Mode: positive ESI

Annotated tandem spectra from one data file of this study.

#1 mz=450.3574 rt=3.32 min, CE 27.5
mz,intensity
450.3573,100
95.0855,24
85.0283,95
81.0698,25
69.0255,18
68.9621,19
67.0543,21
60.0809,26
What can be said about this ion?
Ion formula C27H48NO4+; adduct and structure open. Likely class: Fatty Acyls.
Assigned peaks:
  m/z 60.0809 C3H10N+
  m/z 67.0543 C5H7+
  m/z 81.0698 C6H9+
  m/z 85.0283 C4H5O2+
  m/z 95.0855 C7H11+
  m/z 450.3573 C27H48NO4+ precursor

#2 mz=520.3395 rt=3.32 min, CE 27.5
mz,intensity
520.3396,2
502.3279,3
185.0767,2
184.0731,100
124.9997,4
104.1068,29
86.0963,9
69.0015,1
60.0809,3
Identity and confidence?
[M+H]+ of LPC 18:2, C26H50NO7P (rule-based lipid annotation).
Assigned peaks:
  m/z 86.0963 C5H12N+
  m/z 104.1068 C5H14NO+
  m/z 520.3396 C26H51NO7P+ precursor

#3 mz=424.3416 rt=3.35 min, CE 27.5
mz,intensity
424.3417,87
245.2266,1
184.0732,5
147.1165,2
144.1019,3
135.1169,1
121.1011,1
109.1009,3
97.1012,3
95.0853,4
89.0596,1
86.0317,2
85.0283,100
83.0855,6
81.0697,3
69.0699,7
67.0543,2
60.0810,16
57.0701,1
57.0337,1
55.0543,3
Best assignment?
Ion formula C25H46NO4+; adduct and structure open. Likely class: Fatty Acyls.
Assigned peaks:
  m/z 60.0810 C3H10N+
  m/z 69.0699 C5H9+
  m/z 83.0855 C6H11+
  m/z 85.0283 C4H5O2+
  m/z 424.3417 C25H46NO4+ precursor

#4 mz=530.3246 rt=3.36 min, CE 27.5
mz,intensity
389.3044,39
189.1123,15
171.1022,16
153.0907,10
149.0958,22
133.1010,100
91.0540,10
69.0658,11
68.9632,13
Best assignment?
Lipid: LPE 22:4 (C27H48NO7P, [M+H]+).
Assigned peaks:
  m/z 91.0540 C7H7+
  m/z 133.1010 C10H13+
  m/z 149.0958 C10H13O+
  m/z 153.0907 C9H13O2+
  m/z 171.1022 C9H15O3+
  m/z 189.1123 C9H17O4+
  m/z 389.3044 C25H41O3+ (C2H8NO4P lost)

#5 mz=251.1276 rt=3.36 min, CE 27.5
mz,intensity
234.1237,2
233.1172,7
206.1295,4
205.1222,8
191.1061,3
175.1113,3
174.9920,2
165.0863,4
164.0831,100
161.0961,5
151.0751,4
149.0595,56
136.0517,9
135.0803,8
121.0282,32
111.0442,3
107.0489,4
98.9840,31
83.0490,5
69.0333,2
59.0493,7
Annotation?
Ion C14H19O4+, likely [M+H]+ of C14H18O4; structure open.
Assigned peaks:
  m/z 59.0493 C3H7O+ (C11H12O3 lost)
  m/z 83.0490 C5H7O+ (C9H12O3 lost)
  m/z 121.0282 C7H5O2+ (C7H14O2 lost)
  m/z 135.0803 C9H11O+ (C5H8O3 lost)
  m/z 149.0595 C9H9O2+ (C5H10O2 lost)
  m/z 151.0751 C9H11O2+ (C5H8O2 lost)
  m/z 161.0961 C11H13O+ (C3H6O3 lost)
  m/z 164.0831 C10H12O2+•
  m/z 205.1222 C13H17O2+ (CH2O2 lost)
  m/z 233.1172 C14H17O3+ (H2O lost)
